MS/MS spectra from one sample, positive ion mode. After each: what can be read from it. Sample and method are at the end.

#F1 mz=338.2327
- 0-10%: 111.044; 153.055 [C8H9O3+]; 191.107; 219.102
- 10-30%: 181.050 [C9H9O4+]; 209.117 [C12H17O3+]; 293.175 [C17H25O4+]
- 70-100%: 237.112 [C13H17O4+]
Best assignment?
Tentative composition C19H32NO4+. (p = 0.80). Retention time: 10.0 min.

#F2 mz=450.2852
- 0-10%: 105.070; 107.086 [C8H11+]; 121.065 [C8H9O+]; 121.101 [C9H13+]; 167.071; 173.096; 179.107
- 10-30%: 149.096 [C10H13O+]; 163.112 [C11H15O+]; 191.107 [C12H15O2+]
- 30-70%: 145.101 [C11H13+]; 205.123 [C13H17O2+]
- 70-100%: 131.086 [C10H11+]; 223.133 [C13H19O3+]
Which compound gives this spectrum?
Ion C25H40NO6+, likely [M+NH4]+ of C25H36O6; structure open. (p = 0.99). Retention time: 10.1 min.

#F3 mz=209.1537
- 0-10%: 93.070 [C7H9+]; 111.044 [C6H7O2+]; 121.065 [C8H9O+]; 125.060 [C7H9O2+]
- 10-30%: 107.086 [C8H11+]; 121.101 [C9H13+]; 131.086 [C10H11+]; 145.101 [C11H13+]; 153.055; 163.112 [C11H15O+]; 181.122 [C11H17O2+]; 191.107
- 30-70%: 149.096 [C10H13O+]
- 70-100%: 209.154 [C13H21O2+ (precursor)]
Identity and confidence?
The ion is C13H21O2+. (p = 1.00). Retention time: 10.1 min.

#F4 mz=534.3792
- 0-10%: 95.086 [C7H11+]; 107.086 [C8H11+]; 112.076 [C6H10NO+]; 119.086 [C9H11+]; 131.086 [C10H11+]; 133.101 [C10H13+]; 147.117 [C11H15+]; 151.112 [C10H15O+]; 264.195 [C16H26NO2+]; 282.207 [C16H28NO3+]; 498.357 [C31H48NO4+]
- 10-30%: 208.170 [C13H22NO+]; 516.369 [C31H50NO5+]
- 70-100%: 534.379 [C31H52NO6+ (precursor)]
Annotation?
The ion is C31H52NO6+. (p = 0.97). Retention time: 10.1 min.

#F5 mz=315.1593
- 10-30%: 95.049 [C6H7O+]; 135.080 [C9H11O+]; 145.101 [C11H13+]; 173.096 [C12H13O+]; 199.112 [C14H15O+]; 213.128 [C15H17O+]; 227.143 [C16H19O+]; 280.236; 283.135; 298.246
- 30-70%: 121.065 [C8H9O+]; 255.138 [C17H19O2+]
- 70-100%: 241.123 [C16H17O2+]; 315.159 [C19H23O4+ (precursor)]
Identity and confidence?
The ion is C19H23O4+. (p = 1.00). Retention time: 10.2 min.

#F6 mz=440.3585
- 0-10%: 83.086; 93.070; 95.086; 107.086 [C8H11+]; 109.101; 169.086 [C9H13O3+]; 181.086; 229.217 [C14H29O2+]
- 10-30%: 85.101 [C6H13+]; 177.113 [C8H17O4+]; 283.175 [C12H27O7+]; 423.332 [C22H47O7+]
- 30-70%: 133.086 [C6H13O3+]
- 70-100%: 89.060 [C4H9O2+]
What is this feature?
Ion C22H50NO7+, likely [M+NH4]+ of C22H46O7; structure open. Likely class: Organooxygen compounds. (p = 0.96). Retention time: 10.2 min.
Chance of each structure for C22H46O7 [M+NH4]+: CCCCCCCCCCOCCOCCOCCOCCOCCOCCO: 0.45; CC(C)CCCCCCCOCCOCCOCCOCCOCCOCCO: 0.06; not listed: 0.49

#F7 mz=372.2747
- 0-10%: 107.086 [C8H11+]; 145.122 [C8H17O2+]; 147.117 [C11H15+]; 149.096 [C10H13O+]; 163.133 [C8H19O3+]; 175.112 [C12H15O+]
- 10-30%: 87.044 [C4H7O2+]; 89.060; 93.070 [C7H9+]; 133.101 [C10H13+]; 355.248 [C20H35O5+]
- 30-70%: 193.122 [C12H17O2+]
- 70-100%: 151.112 [C10H15O+]; 237.149
Annotation?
Ion C20H38NO5+, likely [M+NH4]+ of C20H34O5; structure open. (p = 1.00). Retention time: 10.2 min.
Chance of each structure for C20H34O5 [M+NH4]+: CCC=CCC1C(=O)CCC1CC(=O)OCCOCCOCCCC (in silico): 0.15; not listed: 0.85

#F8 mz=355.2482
- 0-10%: 81.070 [C6H9+]; 107.086 [C8H11+]; 109.065 [C7H9O+]; 147.117 [C11H15+]; 175.112 [C12H15O+]
- 10-30%: 87.044 [C4H7O2+]; 89.060; 93.070 [C7H9+]; 133.101 [C10H13+]; 149.096 [C10H13O+]; 235.097
- 30-70%: 193.123 [C12H17O2+]
- 70-100%: 151.112 [C10H15O+]; 237.149 [C14H21O3+]
What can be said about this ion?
Ion C20H35O5+, likely [M+H]+ of C20H34O5; structure open. (p = 1.00). Retention time: 10.2 min.
Chance of each structure for C20H34O5 [M+H]+: CCC=CCC1C(=O)CCC1CC(=O)OCCOCCOCCCC (in silico): 0.16; not listed: 0.84

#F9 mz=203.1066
- 0-10%: 105.070; 119.086; 133.101; 147.081; 157.101; 170.109
- 10-30%: 175.112 [C12H15O+]; 185.133
- 30-70%: 203.107 [C13H15O2+ (precursor)]
- 70-100%: 161.096 [C11H13O+]
Annotation?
The ion is C13H15O2+. (p = 1.00). Retention time: 10.3 min.

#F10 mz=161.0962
- 0-10%: 91.054 [C7H7+]; 93.070 [C7H9+]; 116.107; 117.070 [C9H9+]; 119.086 [C9H11+]; 121.065 [C8H9O+]; 128.062; 131.086 [C10H11+]; 133.065; 143.086 [C11H11+]; 146.073 [C10H10O+•]
- 10-30%: 105.070 [C8H9+]; 133.101 [C10H13+]
- 70-100%: 161.096 [C11H13O+ (precursor)]
Annotation?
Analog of 4-Phenyl-3-buten-2-one (CC(=O)C=Cc1ccccc1); mass difference +14.0157, +CH2. 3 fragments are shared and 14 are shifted. That gives C11H12O ([M+H]+). Suggests one more CH2 (methylated form or homolog). The formula is firmer than the structure. May be an in-source fragment of F9. Retention time: 10.3 min.

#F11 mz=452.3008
- 0-10%: 91.054 [C7H7+]; 93.070 [C7H9+]; 105.070 [C8H9+]; 109.065 [C7H9O+]; 165.128 [C11H17O+]; 211.133 [C12H19O3+]
- 10-30%: 169.086 [C9H13O3+]; 175.112 [C12H15O+]; 193.123 [C12H17O2+]
- 30-70%: 133.101 [C10H13+]; 147.117 [C11H15+]; 207.138 [C13H19O2+]
- 70-100%: 151.112 [C10H15O+]; 225.149 [C13H21O3+]
What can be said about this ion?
Ion C25H42NO6+, likely [M+NH4]+ of C25H38O6; structure open. Likely class: Fatty Acyls. (p = 0.99). Retention time: 10.3 min.

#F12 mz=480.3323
- 10-30%: 107.086 [C8H11+]; 145.101 [C11H13+]; 147.117 [C11H15+]; 149.096 [C10H13O+]; 225.148 [C13H21O3+]
- 30-70%: 119.086 [C9H11+]; 133.101 [C10H13+]; 151.112 [C10H15O+]; 179.107 [C11H15O2+]; 189.092 [C12H13O2+]; 193.123 [C12H17O2+]
- 70-100%: 147.081 [C10H11O+]; 161.096 [C11H13O+]; 221.117 [C13H17O3+]
What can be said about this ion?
The ion is C27H46NO6+. (p = 0.93). Retention time: 10.3 min.

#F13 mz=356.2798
- 0-10%: 93.070 [C7H9+]; 95.049; 139.075 [C8H11O2+]; 147.081; 183.102; 209.117
- 10-30%: 89.060; 133.086
- 30-70%: 121.065 [C8H9O+]; 165.091 [C10H13O2+]
- 70-100%: 227.128 [C12H19O4+]
What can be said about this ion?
The ion is C20H38NO4+. (p = 1.00). Retention time: 10.3 min.

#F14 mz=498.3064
- 10-30%: 91.054 [C7H7+]; 139.075 [C8H11O2+]; 147.081 [C10H11O+]; 161.096 [C11H13O+]; 169.086 [C9H13O3+]; 175.112 [C12H15O+]; 189.091 [C12H13O2+]; 193.123 [C12H17O2+]; 207.138 [C13H19O2+]; 221.118 [C13H17O3+]
- 30-70%: 133.101 [C10H13+]; 147.117 [C11H15+]; 151.112 [C10H15O+]
- 70-100%: 225.149 [C13H21O3+]
What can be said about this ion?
The ion is C26H44NO8+. (p = 1.00). Retention time: 10.4 min.

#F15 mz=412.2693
- 10-30%: 91.054 [C7H7+]; 119.086 [C9H11+]; 141.070 [C11H9+]
- 30-70%: 81.070 [C6H9+]; 93.070 [C7H9+]; 117.070 [C9H9+]; 131.086 [C10H11+]; 133.101 [C10H13+]; 145.101 [C11H13+]; 157.101 [C12H13+]; 159.117 [C12H15+]; 183.117 [C14H15+]; 201.127 [C14H17O+]
- 70-100%: 265.180 [C16H25O3+]
Annotation?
The ion is C22H38NO6+. (p = 1.00). Retention time: 10.4 min.

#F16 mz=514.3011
- 30-70%: 91.054 [C7H7+]; 107.049 [C7H7O+]; 111.081 [C7H11O+]; 123.044 [C7H7O2+]; 123.081 [C8H11O+]; 139.075 [C8H11O2+]; 149.060 [C9H9O2+]; 153.091 [C9H13O2+]; 193.122 [C12H17O2+]; 197.081 [C10H13O4+]
- 70-100%: 93.070 [C7H9+]; 109.065 [C7H9O+]; 169.086 [C9H13O3+]; 181.086 [C10H13O3+]
What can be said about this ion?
Ion C26H44NO9+, likely [M+NH4]+ of C26H40O9; structure open. (p = 0.98). Retention time: 10.4 min.

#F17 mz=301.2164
- 10-30%: 133.101 [C10H13+]; 143.034; 149.097 [C10H13O+]; 171.117 [C13H15+]; 199.148 [C15H19+]; 241.160 [C17H21O+]; 269.154
- 30-70%: 107.086 [C8H11+]; 109.101 [C8H13+]; 151.112 [C10H15O+]; 259.206 [C18H27O+]; 301.216 [C20H29O2+ (precursor)]
- 70-100%: 241.195 [C18H25+]; 283.206 [C20H27O+]
Identity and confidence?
The ion is C20H29O2+. (p = 1.00). Retention time: 10.5 min.

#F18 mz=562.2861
- 10-30%: 121.065 [C8H9O+]; 125.060 [C7H9O2+]; 151.076 [C9H11O2+]; 167.071 [C9H11O3+]
- 30-70%: 89.060 [C4H9O2+]; 91.054 [C7H7+]; 95.049 [C6H7O+]; 123.044 [C7H7O2+]; 123.081 [C8H11O+]; 137.060 [C8H9O2+]; 139.075 [C8H11O2+]; 155.070 [C8H11O3+]
- 70-100%: 109.065 [C7H9O+]; 169.086 [C9H13O3+]
Identity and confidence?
The ion is C26H44NO12+. (p = 0.99). Retention time: 10.5 min.

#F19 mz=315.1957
- 0-10%: 151.076 [C9H11O2+]; 157.101 [C12H13+]; 171.117 [C13H15+]; 297.185 [C20H25O2+]
- 10-30%: 95.086 [C7H11+]; 185.096 [C13H13O+]; 203.070 [C12H11O3+]; 241.159 [C17H21O+]; 255.175 [C18H23O+]; 259.133 [C16H19O3+]; 283.170 [C19H23O2+]
- 30-70%: 107.086 [C8H11+]; 297.222
- 70-100%: 315.196 [C20H27O3+ (precursor)]
Identity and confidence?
The ion is C20H27O3+. (p = 1.00). Retention time: 10.5 min.

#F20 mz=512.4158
- 0-10%: 85.101; 87.044; 221.138; 239.149; 283.175 [C12H27O7+]
- 10-30%: 177.112 [C8H17O4+]
- 30-70%: 327.202 [C14H31O8+]
- 70-100%: 89.060 [C4H9O2+]; 133.086 [C6H13O3+]
Annotation?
Ion C26H58NO8+, likely [M+NH4]+ of C26H54O8; structure open. Likely class: Organooxygen compounds. (p = 0.96). Retention time: 10.5 min.
Chance of each structure for C26H54O8 [M+NH4]+: Dodecylheptaglycol, CCCCCCCCCCCCOCCOCCOCCOCCOCCOCCOCCO: 0.30; CCCCCCCCCCC(C)OCCOCCOCCOCCOCCOCCOCCO (in silico): 0.05; not listed: 0.65

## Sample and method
Source given for the study: Ocean Environmental Samples
Instrument: Q Exactive
Study design: Ocean environmental samples from a CCE P2107 cruise were analysed by LC-MS on a Q Exactive, with domoic acid and related toxin standards.
Sample: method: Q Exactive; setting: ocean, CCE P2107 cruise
Study: 220420 CCEP2107JA EnvMetabOrbi
Repository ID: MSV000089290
